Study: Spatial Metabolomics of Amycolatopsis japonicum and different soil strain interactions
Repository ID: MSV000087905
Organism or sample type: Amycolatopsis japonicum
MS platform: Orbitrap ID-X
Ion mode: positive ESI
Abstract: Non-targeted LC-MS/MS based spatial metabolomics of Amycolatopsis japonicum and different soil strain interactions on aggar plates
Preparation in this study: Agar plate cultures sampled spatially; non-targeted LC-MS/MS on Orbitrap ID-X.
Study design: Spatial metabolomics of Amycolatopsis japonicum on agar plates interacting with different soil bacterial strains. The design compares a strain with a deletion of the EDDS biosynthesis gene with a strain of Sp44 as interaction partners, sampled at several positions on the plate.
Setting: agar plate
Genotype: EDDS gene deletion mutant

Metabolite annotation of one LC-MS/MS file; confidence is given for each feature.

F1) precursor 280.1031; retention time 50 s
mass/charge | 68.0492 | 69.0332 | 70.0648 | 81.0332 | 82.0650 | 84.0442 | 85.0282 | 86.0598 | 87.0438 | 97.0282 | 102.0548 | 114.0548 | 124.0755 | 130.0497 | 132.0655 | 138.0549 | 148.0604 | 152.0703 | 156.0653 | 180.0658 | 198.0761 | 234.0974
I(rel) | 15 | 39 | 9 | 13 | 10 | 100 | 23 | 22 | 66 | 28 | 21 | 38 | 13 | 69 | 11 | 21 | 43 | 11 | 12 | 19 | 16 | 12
annotation | C4H6N+ | C4H5O+ | C4H8N+ | C5H5O+ | C5H8N+ | C4H6NO+ | C4H5O2+ | C4H8NO+ | C4H7O2+ | C5H5O2+ | C4H8NO2+ | C5H8NO2+ | C7H10NO+ | C5H8NO3+ | C5H10NO3+ | C7H8NO2+ | C5H10NO4+ | C8H10NO2+ | C7H10NO3+ | C9H10NO3+ | C9H12NO4+ | C9H16NO6+
Result: Ion C10H18NO8+, likely [M+H]+ of C10H17NO8; structure open. Class: Carboxylic acids and derivatives.

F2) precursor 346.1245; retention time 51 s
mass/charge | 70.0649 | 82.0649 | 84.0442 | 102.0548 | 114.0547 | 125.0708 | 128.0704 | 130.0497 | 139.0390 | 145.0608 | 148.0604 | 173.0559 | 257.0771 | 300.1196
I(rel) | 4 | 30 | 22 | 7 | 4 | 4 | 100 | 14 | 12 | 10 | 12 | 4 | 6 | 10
annotation | C4H8N+ | C5H8N+ | C4H6NO+ | C4H8NO2+ | C5H8NO2+ | C6H9N2O+ | C6H10NO2+ | C5H8NO3+ | C7H7O3+ | C5H9N2O3+ | C5H10NO4+ | C6H9N2O4+ | C10H13N2O6+ | C12H18N3O6+
Result: Ion C13H20N3O8+, likely [M+H]+ of C13H19N3O8; structure open.

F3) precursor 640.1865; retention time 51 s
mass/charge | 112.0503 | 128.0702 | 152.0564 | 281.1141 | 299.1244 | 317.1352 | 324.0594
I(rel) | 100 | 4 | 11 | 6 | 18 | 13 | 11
annotation | C4H6N3O+ | C6H10NO2+ | C5H6N5O+ | C11H22O6P+ | - | C11H26O8P+ | C9H15N3O8P+
Result: The ion is C22H35N5O15P+.

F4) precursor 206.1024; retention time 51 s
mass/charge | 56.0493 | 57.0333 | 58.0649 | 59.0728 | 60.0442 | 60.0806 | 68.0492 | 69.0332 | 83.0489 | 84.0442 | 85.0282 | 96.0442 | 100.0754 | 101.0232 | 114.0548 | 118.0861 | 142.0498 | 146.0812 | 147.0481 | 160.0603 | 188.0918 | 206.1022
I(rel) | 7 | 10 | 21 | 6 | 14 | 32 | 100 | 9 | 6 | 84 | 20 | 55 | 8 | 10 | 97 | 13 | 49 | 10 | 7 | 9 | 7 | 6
annotation | C3H6N+ | C3H5O+ | C3H8N+ | - | C2H6NO+ | C3H10N+ | C4H6N+ | C4H5O+ | C5H7O+ | C4H6NO+ | C4H5O2+ | C5H6NO+ | C5H10NO+ | C4H5O3+ | C5H8NO2+ | C5H12NO2+ | C6H8NO3+ | C6H12NO3+ | - | C6H10NO4+ | C8H14NO4+ | C8H16NO5+ (precursor)
Result: The ion is C8H16NO5+.

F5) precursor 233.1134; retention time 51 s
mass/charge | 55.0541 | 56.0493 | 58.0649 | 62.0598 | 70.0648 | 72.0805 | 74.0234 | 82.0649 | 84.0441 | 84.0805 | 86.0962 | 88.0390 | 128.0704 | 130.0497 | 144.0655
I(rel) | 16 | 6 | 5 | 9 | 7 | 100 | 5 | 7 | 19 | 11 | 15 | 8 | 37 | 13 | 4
annotation | C4H7+ | C3H6N+ | C3H8N+ | C2H8NO+ | C4H8N+ | C4H10N+ | C2H4NO2+ | C5H8N+ | C4H6NO+ | C5H10N+ | C5H12N+ | C3H6NO2+ | C6H10NO2+ | C5H8NO3+ | C6H10NO3+
Result: Ion C9H17N2O5+, likely [M+H]+ of C9H16N2O5; structure open.
